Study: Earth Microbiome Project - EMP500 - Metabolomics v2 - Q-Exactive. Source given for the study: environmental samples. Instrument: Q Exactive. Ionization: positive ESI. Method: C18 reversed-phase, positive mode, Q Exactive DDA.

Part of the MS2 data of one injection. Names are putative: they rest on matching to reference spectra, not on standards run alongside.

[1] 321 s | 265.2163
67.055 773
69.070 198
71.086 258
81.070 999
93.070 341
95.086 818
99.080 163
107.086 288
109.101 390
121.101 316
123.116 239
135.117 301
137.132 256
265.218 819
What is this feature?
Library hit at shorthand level: FA 17:2;O | C17H30O3 | [M+H-H2O]+. Only the carbons, unsaturation and extra oxygens of the chain are known. Compound class: fatty acid.
Peak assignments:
67.055 = C5H7+
69.070 = C5H9+
71.086 = C5H11+
81.070 = C6H9+
93.070 = C7H9+
95.086 = C7H11+
99.080 = C6H11O+
107.086 = C8H11+
109.101 = C8H13+
121.101 = C9H13+
123.116 = C9H15+
135.117 = C10H15+
137.132 = C10H17+
265.218 = C17H29O2+ (precursor)

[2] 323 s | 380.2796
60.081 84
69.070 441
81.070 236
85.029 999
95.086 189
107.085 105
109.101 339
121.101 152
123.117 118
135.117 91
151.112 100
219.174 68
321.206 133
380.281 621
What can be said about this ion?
acylcarnitine; CAR 15:3; C22H37NO4; [M+H]+.
Peak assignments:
60.081 = C3H10N+
69.070 = C5H9+
81.070 = C6H9+
85.029 = C4H5O2+
95.086 = C7H11+
107.085 = C8H11+
109.101 = C8H13+
121.101 = C9H13+
123.117 = C9H15+
135.117 = C10H15+
151.112 = C10H15O+
219.174 = C15H23O+
321.206 = C19H29O4+
380.281 = C22H38NO4+ (precursor)

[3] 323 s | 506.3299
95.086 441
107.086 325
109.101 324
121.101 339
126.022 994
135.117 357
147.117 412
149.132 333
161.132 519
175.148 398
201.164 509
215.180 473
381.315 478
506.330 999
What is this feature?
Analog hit: Tauro-Obeticholic acid | CCC1C(O)C2C3CCC(C(C)CCC(=O)NCCS(=O)(=O)O)C3(C)CCC2C2(C)CCC(O)CC12 | [M+H-2H2O]+ | delta +14.0157 | +CH2. Ion formula C29H48NO4S+. Suggests one more CH2 (methylated form or homolog). The formula is firmer than the structure.
Peak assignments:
95.086 = C7H11+
107.086 = C8H11+
109.101 = C8H13+
121.101 = C9H13+
126.022 = C2H8NO3S+
135.117 = C10H15+
147.117 = C11H15+
149.132 = C11H17+
161.132 = C12H17+
175.148 = C13H19+
201.164 = C15H21+
381.315 = C27H41O+
506.330 = C29H48NO4S+ (precursor)

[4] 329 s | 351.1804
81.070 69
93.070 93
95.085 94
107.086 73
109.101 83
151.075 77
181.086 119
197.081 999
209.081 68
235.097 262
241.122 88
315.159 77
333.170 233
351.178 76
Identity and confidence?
C19H27O6+; most likely C19H26O6 as [M+H]+. No structure assigned.
Peak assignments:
81.070 = C6H9+
93.070 = C7H9+
95.085 = C7H11+
107.086 = C8H11+
109.101 = C8H13+
151.075 = C9H11O2+
181.086 = C10H13O3+
197.081 = C10H13O4+
209.081 = C11H13O4+
235.097 = C13H15O4+
241.122 = C16H17O2+
315.159 = C19H23O4+
333.170 = C19H25O5+
351.178 = C19H27O6+ (precursor)

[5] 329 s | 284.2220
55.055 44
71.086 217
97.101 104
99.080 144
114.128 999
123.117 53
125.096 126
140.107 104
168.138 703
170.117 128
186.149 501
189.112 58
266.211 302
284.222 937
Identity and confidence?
Ion formula C16H30NO3+; adduct and structure open.
Peak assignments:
55.055 = C4H7+
71.086 = C5H11+
97.101 = C7H13+
99.080 = C6H11O+
114.128 = C7H16N+
123.117 = C9H15+
125.096 = C8H13O+
140.107 = C8H14NO+
168.138 = C10H18NO+
170.117 = C9H16NO2+
186.149 = C10H20NO2+
266.211 = C16H28NO2+
284.222 = C16H30NO3+ (precursor)

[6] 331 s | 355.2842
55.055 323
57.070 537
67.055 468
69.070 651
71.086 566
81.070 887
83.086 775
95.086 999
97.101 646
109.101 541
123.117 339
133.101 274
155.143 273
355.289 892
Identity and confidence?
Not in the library, but it fragments like MG 18:1 offset by -2.0157 = -H2. Likely C21H38O4, observed as [M+H]+. Suggests two fewer hydrogens (one more ring or double bond). Treat the relationship as a lead only.
Peak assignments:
55.055 = C4H7+
57.070 = C4H9+
67.055 = C5H7+
69.070 = C5H9+
71.086 = C5H11+
81.070 = C6H9+
83.086 = C6H11+
95.086 = C7H11+
97.101 = C7H13+
109.101 = C8H13+
123.117 = C9H15+
133.101 = C10H13+

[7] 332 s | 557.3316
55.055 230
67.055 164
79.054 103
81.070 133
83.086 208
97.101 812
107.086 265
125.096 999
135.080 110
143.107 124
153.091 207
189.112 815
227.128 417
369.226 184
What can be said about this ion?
Ion formula C29H49O10+; adduct and structure open.
Peak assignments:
55.055 = C4H7+
67.055 = C5H7+
79.054 = C6H7+
81.070 = C6H9+
83.086 = C6H11+
97.101 = C7H13+
107.086 = C8H11+
125.096 = C8H13O+
135.080 = C9H11O+
143.107 = C8H15O2+
153.091 = C9H13O2+
189.112 = C9H17O4+
227.128 = C12H19O4+
369.226 = C20H33O6+

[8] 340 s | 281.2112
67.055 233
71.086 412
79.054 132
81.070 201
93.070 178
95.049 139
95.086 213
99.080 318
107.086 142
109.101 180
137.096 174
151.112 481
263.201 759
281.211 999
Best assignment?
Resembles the [M+H-2H2O]+ spectrum of FA 18:2;O3 (m/z 293.2111); the precursor differs by -C. That gives C17H29O3+. The formula is firmer than the structure.
Peak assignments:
67.055 = C5H7+
71.086 = C5H11+
79.054 = C6H7+
81.070 = C6H9+
93.070 = C7H9+
95.049 = C6H7O+
95.086 = C7H11+
107.086 = C8H11+
109.101 = C8H13+
137.096 = C9H13O+
151.112 = C10H15O+
263.201 = C17H27O2+
281.211 = C17H29O3+ (precursor)

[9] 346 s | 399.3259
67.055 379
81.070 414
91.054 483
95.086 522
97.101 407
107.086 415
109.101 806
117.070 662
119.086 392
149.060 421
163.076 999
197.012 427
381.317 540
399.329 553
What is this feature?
Unassigned.

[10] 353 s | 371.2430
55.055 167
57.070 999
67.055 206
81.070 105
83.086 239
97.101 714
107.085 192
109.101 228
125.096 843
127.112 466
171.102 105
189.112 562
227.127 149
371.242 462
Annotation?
Best ion formula, uncertain: C20H35O6+.
Peak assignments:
55.055 = C4H7+
57.070 = C4H9+
67.055 = C5H7+
81.070 = C6H9+
83.086 = C6H11+
97.101 = C7H13+
107.085 = C8H11+
109.101 = C8H13+
125.096 = C8H13O+
127.112 = C8H15O+
171.102 = C9H15O3+
189.112 = C9H17O4+
227.127 = C12H19O4+
371.242 = C20H35O6+ (precursor)

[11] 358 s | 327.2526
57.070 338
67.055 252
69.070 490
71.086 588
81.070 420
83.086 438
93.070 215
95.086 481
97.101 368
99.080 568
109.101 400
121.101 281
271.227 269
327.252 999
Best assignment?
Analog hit: MG 16:1 | [M+H-H2O]+ | delta +15.9949 | +O. That gives C19H35O4+. Probably an extra oxygen (hydroxylated or oxidized form); the site is not known. The formula is firmer than the structure.
Peak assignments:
57.070 = C4H9+
67.055 = C5H7+
69.070 = C5H9+
71.086 = C5H11+
81.070 = C6H9+
83.086 = C6H11+
93.070 = C7H9+
95.086 = C7H11+
97.101 = C7H13+
99.080 = C6H11O+
109.101 = C8H13+
121.101 = C9H13+
327.252 = C19H35O4+ (precursor)

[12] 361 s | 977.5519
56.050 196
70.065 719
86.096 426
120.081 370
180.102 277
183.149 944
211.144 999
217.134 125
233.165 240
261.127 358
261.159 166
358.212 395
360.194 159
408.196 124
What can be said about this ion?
C51H77N8O9S+; most likely C51H76N8O9S as [M+H]+. No structure assigned. Class: Carboxylic acids and derivatives.
Peak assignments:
56.050 = C3H6N+
70.065 = C4H8N+
86.096 = C5H12N+
120.081 = C8H10N+
183.149 = C10H19N2O+
217.134 = C13H17N2O+
233.165 = C14H21N2O+
261.159 = C15H21N2O2+
360.194 = C16H30N3O4S+
Structure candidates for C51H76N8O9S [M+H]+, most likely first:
19% Cyclolinopeptide E, CCC(C)C1NC(=O)C(Cc2ccccc2)NC(=O)C(C(C)CC)NC(=O)C2CCCN2C(=O)C(Cc2ccccc2)NC(=O)C(C(C)C)NC(=O)C(C(C)CC)NC(=O)C(CC[S+](C)[O-])NC1=O
19% CCC(C)C1N=C(O)C(Cc2ccccc2)N=C(O)C(CC(C)C)N=C(O)C2CCCN2C(=O)C(Cc2ccccc2)N=C(O)C(C(C)C)N=C(O)C(CC(C)C)N=C(O)C(CC[S+](C)[O-])N=C1O
62% other

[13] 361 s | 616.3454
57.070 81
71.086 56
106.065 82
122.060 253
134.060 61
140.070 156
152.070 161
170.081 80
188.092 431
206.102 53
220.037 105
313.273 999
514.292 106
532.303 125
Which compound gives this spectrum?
C27H55NO12P+; most likely C27H54NO12P as [M+H]+. No structure assigned. Class: Glycerophospholipids.
Peak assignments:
57.070 = C4H9+
71.086 = C5H11+
106.065 = C7H8N+
122.060 = C7H8NO+
134.060 = C8H8NO+
140.070 = C7H10NO2+
152.070 = C8H10NO2+
170.081 = C8H12NO3+
188.092 = C8H14NO4+
206.102 = C8H16NO5+
220.037 = C7H11NO5P+
313.273 = C19H37O3+
514.292 = C26H45NO7P+
532.303 = C26H47NO8P+
Structure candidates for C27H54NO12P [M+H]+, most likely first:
24% CCCCCCCCCCCCCCCC(=O)OCC(O)COP(=O)(O)OCCNCC1(O)OCC(O)C(O)C1O
9% CCCCCCCCCCCCCCCC(=O)OC(CO)COP(=O)(O)OCCNCC1(O)OCC(O)C(O)C1O
67% other

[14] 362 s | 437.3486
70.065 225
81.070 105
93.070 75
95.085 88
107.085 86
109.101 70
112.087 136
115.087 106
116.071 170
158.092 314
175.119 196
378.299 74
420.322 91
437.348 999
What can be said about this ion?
C24H45N4O3+; most likely C24H44N4O3 as [M+H]+. No structure assigned. Class: Carboxylic acids and derivatives.
Peak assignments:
70.065 = C4H8N+
81.070 = C6H9+
93.070 = C7H9+
95.085 = C7H11+
107.085 = C8H11+
109.101 = C8H13+
112.087 = C5H10N3+
115.087 = C5H11N2O+
116.071 = C5H10NO2+
158.092 = C6H12N3O2+
175.119 = C6H15N4O2+
378.299 = C23H40NO3+
420.322 = C24H42N3O3+
437.348 = C24H45N4O3+ (precursor)

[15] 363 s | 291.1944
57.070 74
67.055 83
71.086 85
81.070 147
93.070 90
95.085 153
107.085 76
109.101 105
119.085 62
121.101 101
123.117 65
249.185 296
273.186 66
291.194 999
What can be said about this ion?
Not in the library, but it fragments like FA 18:3;O offset by -4.0313 = -H4. Ion C18H27O3+, neutral C18H26O3. Likely change: four fewer hydrogens (two more double bonds or rings). The scaffold is a hypothesis.
Peak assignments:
57.070 = C4H9+
67.055 = C5H7+
71.086 = C5H11+
81.070 = C6H9+
93.070 = C7H9+
95.085 = C7H11+
107.085 = C8H11+
109.101 = C8H13+
119.085 = C9H11+
121.101 = C9H13+
123.117 = C9H15+
273.186 = C18H25O2+
291.194 = C18H27O3+ (precursor)

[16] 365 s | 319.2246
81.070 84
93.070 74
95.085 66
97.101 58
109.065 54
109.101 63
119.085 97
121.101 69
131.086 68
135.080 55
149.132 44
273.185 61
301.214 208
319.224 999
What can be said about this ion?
Ion formula C18H32NaO3+; adduct and structure open. This ion alone may not settle the call.
Peak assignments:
81.070 = C6H9+
93.070 = C7H9+
95.085 = C7H11+
97.101 = C7H13+
109.065 = C7H9O+
109.101 = C8H13+
119.085 = C9H11+
121.101 = C9H13+
131.086 = C10H11+
135.080 = C9H11O+
149.132 = C11H17+
301.214 = C18H30NaO2+
319.224 = C18H32NaO3+ (precursor)

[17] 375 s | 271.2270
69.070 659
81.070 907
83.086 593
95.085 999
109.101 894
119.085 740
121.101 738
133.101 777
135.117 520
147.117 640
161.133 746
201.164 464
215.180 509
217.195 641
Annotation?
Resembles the [M+H]+ spectrum of Nephrosteranic acid (CCCCCCCCCCCC1OC(=O)C(C)C1C(=O)O, m/z 299.2217); the precursor differs by -CO. Likely C16H30O3, observed as [M+H]+. The formula is firmer than the structure.
Peak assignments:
69.070 = C5H9+
81.070 = C6H9+
83.086 = C6H11+
95.085 = C7H11+
109.101 = C8H13+
119.085 = C9H11+
121.101 = C9H13+
133.101 = C10H13+
135.117 = C10H15+
147.117 = C11H15+
217.195 = C16H25+

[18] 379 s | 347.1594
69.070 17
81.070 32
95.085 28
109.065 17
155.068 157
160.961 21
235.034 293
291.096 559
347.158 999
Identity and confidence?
C14H29NaO6P+; most likely C14H29O6P as [M+Na]+. No structure assigned.
Peak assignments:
81.070 = C6H9+
95.085 = C7H11+
155.068 = C6H12NaO3+
235.034 = C6H13NaO6P+
291.096 = C10H21NaO6P+
347.158 = C14H29NaO6P+ (precursor)
Structure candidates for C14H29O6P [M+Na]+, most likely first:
17% CCCCOC(=O)COP(=O)(OCCCC)OCCCC (in silico)
83% other

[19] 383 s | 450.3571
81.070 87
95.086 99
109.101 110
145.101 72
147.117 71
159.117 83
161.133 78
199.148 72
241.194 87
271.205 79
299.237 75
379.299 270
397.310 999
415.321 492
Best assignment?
Ion formula C27H48NO4+; adduct and structure open. Class: Steroids and steroid derivatives.
Peak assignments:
81.070 = C6H9+
95.086 = C7H11+
109.101 = C8H13+
145.101 = C11H13+
147.117 = C11H15+
159.117 = C12H15+
161.133 = C12H17+
199.148 = C15H19+
241.194 = C18H25+
379.299 = C27H39O+
397.310 = C27H41O2+
415.321 = C27H43O3+

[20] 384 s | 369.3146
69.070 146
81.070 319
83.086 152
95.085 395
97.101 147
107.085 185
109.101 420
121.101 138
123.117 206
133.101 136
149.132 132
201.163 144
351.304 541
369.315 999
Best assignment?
Ion formula C26H41O+; adduct and structure open.
Peak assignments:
69.070 = C5H9+
81.070 = C6H9+
83.086 = C6H11+
95.085 = C7H11+
97.101 = C7H13+
107.085 = C8H11+
109.101 = C8H13+
121.101 = C9H13+
123.117 = C9H15+
133.101 = C10H13+
149.132 = C11H17+
201.163 = C15H21+
351.304 = C26H39+
369.315 = C26H41O+ (precursor)

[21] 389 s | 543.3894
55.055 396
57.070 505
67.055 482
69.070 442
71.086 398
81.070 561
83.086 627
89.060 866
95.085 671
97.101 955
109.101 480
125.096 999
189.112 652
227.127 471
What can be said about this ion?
C30H55O8+; most likely C30H54O8 as [M+H]+. No structure assigned.
Peak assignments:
55.055 = C4H7+
57.070 = C4H9+
67.055 = C5H7+
69.070 = C5H9+
71.086 = C5H11+
81.070 = C6H9+
83.086 = C6H11+
95.085 = C7H11+
97.101 = C7H13+
109.101 = C8H13+
125.096 = C8H13O+
189.112 = C9H17O4+
227.127 = C12H19O4+

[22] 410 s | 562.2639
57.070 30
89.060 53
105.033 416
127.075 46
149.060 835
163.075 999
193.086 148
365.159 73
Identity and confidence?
C29H40NO10+; most likely C29H36O10 as [M+NH4]+. No structure assigned. Class: Benzene and substituted derivatives.
Peak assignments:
89.060 = C4H9O2+
105.033 = C7H5O+
127.075 = C7H11O2+
149.060 = C9H9O2+
163.075 = C10H11O2+
193.086 = C11H13O3+
365.159 = C19H25O7+

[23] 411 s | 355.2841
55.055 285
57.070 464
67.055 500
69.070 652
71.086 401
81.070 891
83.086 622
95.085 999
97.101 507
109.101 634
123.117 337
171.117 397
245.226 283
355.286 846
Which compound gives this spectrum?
C21H39O4+; most likely C21H38O4 as [M+H]+. No structure assigned. Class: Fatty Acyls.
Peak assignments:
55.055 = C4H7+
57.070 = C4H9+
67.055 = C5H7+
69.070 = C5H9+
71.086 = C5H11+
81.070 = C6H9+
83.086 = C6H11+
95.085 = C7H11+
97.101 = C7H13+
109.101 = C8H13+
123.117 = C9H15+
171.117 = C13H15+
245.226 = C18H29+
355.286 = C21H39O4+ (precursor)

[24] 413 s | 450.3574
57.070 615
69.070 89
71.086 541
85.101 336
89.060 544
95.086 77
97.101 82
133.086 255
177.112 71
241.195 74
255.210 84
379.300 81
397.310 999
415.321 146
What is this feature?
C27H48NO4+; most likely C27H44O4 as [M+NH4]+. No structure assigned. Class: Steroids and steroid derivatives.
Peak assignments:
57.070 = C4H9+
69.070 = C5H9+
71.086 = C5H11+
85.101 = C6H13+
95.086 = C7H11+
97.101 = C7H13+
241.195 = C18H25+
379.300 = C27H39O+
397.310 = C27H41O2+
415.321 = C27H43O3+

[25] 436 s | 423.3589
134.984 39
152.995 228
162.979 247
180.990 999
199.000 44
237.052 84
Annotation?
No confident match or formula.

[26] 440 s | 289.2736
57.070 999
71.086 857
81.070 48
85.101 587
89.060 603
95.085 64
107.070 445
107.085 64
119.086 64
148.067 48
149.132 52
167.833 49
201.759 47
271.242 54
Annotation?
C17H37O3+; most likely C17H36O3 as [M+H]+. No structure assigned. Class: Organooxygen compounds.
Peak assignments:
57.070 = C4H9+
71.086 = C5H11+
81.070 = C6H9+
85.101 = C6H13+
95.085 = C7H11+
107.070 = C4H11O3+
107.085 = C8H11+
149.132 = C11H17+
Structure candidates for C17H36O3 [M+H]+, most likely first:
27% 2-(2-tridecoxyethoxy)ethanol, CCCCCCCCCCCCCOCCOCCO
73% other

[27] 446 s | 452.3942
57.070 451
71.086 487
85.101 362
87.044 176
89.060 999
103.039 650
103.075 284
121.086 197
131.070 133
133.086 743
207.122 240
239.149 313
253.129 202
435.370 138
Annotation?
C24H54NO6+; most likely C24H50O6 as [M+NH4]+. No structure assigned.
Peak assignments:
57.070 = C4H9+
71.086 = C5H11+
85.101 = C6H13+
87.044 = C4H7O2+
103.039 = C4H7O3+
103.075 = C5H11O2+
121.086 = C5H13O3+
131.070 = C6H11O3+
207.122 = C9H19O5+
239.149 = C10H23O6+
Structure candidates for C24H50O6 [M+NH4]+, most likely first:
49% CCCCCCCCCCCCCCOCCOCCOCCOCCOCCO
51% other

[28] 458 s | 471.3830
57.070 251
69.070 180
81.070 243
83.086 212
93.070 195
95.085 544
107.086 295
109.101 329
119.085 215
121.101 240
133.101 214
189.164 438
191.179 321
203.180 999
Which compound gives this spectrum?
C31H51O3+; most likely C31H50O3 as [M+H]+. No structure assigned. Class: Prenol lipids.
Peak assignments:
57.070 = C4H9+
69.070 = C5H9+
81.070 = C6H9+
83.086 = C6H11+
93.070 = C7H9+
95.085 = C7H11+
107.086 = C8H11+
109.101 = C8H13+
119.085 = C9H11+
121.101 = C9H13+
133.101 = C10H13+
189.164 = C14H21+
191.179 = C14H23+
203.180 = C15H23+
Structure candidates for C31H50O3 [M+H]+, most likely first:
9% COC(=O)C12CCC(C)(C)CC1C1=CCC3C4(C)CCC(O)C(C)(C)C4CCC3(C)C1(C)CC2
3% CC(=O)C12CCC(CO)C(C)C1C1=CCC3C4(C)CCC(O)C(C)(C)C4CCC3(C)C1(C)CC2
3% Methyl ursolate, COC(=O)C12CCC(C)C(C)C1C1=CCC3C4(C)CCC(O)C(C)(C)C4CCC3(C)C1(C)CC2
85% other

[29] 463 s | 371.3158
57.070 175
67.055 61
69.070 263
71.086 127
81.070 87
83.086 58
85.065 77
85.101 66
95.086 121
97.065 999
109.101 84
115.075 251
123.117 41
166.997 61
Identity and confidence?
C22H43O4+; most likely C22H42O4 as [M+H]+. No structure assigned.
Peak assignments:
57.070 = C4H9+
67.055 = C5H7+
69.070 = C5H9+
71.086 = C5H11+
81.070 = C6H9+
83.086 = C6H11+
85.065 = C5H9O+
85.101 = C6H13+
95.086 = C7H11+
97.065 = C6H9O+
109.101 = C8H13+
115.075 = C6H11O2+
123.117 = C9H15+

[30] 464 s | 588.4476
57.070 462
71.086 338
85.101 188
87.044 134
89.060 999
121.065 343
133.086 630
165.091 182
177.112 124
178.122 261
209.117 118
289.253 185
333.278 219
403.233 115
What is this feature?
Ion formula C32H62NO8+; adduct and structure open.
Peak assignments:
57.070 = C4H9+
71.086 = C5H11+
85.101 = C6H13+
87.044 = C4H7O2+
121.065 = C8H9O+
165.091 = C10H13O2+
178.122 = C11H16NO+
209.117 = C12H17O3+
289.253 = C20H33O+
403.233 = C20H35O8+

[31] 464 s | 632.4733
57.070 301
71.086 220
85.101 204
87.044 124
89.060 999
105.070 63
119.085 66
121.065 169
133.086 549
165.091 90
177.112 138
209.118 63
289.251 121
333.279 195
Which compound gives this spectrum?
Level 3: related to the [M+NH4]+ ion of Nonoxynol-9, CCCCCCCCCc1ccc(OCCOCCOCCOCCOCCOCCOCCOCCOCCO)cc1, with +CH2 -O (-1.9793 Da). Likely C34H62O9, observed as [M+NH4]+. The formula is firmer than the structure.
Peak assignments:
57.070 = C4H9+
71.086 = C5H11+
85.101 = C6H13+
87.044 = C4H7O2+
119.085 = C9H11+
121.065 = C8H9O+
165.091 = C10H13O2+
209.118 = C12H17O3+
333.279 = C22H37O2+

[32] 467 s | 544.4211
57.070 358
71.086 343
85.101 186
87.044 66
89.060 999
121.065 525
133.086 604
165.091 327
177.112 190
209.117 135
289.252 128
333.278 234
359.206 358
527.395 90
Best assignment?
Ion formula C30H58NO7+; adduct and structure open. Class: Benzene and substituted derivatives.
Peak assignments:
57.070 = C4H9+
71.086 = C5H11+
85.101 = C6H13+
87.044 = C4H7O2+
121.065 = C8H9O+
165.091 = C10H13O2+
209.117 = C12H17O3+
289.252 = C20H33O+
359.206 = C18H31O7+
527.395 = C30H55O7+

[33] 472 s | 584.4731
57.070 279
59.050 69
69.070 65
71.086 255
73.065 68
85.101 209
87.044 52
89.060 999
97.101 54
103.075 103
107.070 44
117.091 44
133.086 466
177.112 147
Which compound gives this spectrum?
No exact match. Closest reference: Polidocanol, CCCCCCCCCCCCOCCOCCOCCOCCOCCOCCOCCOCCOCCO ([M+NH4]+ 600.4681), shifted by -15.9949 (-O). Likely C30H62O9, observed as [M+NH4]+. Likely change: one oxygen fewer (a deoxy form). The link is tentative.
Peak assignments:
57.070 = C4H9+
69.070 = C5H9+
71.086 = C5H11+
73.065 = C4H9O+
85.101 = C6H13+
87.044 = C4H7O2+
89.060 = C4H9O2+
97.101 = C7H13+
107.070 = C4H11O3+
117.091 = C6H13O2+
133.086 = C6H13O3+
177.112 = C8H17O4+
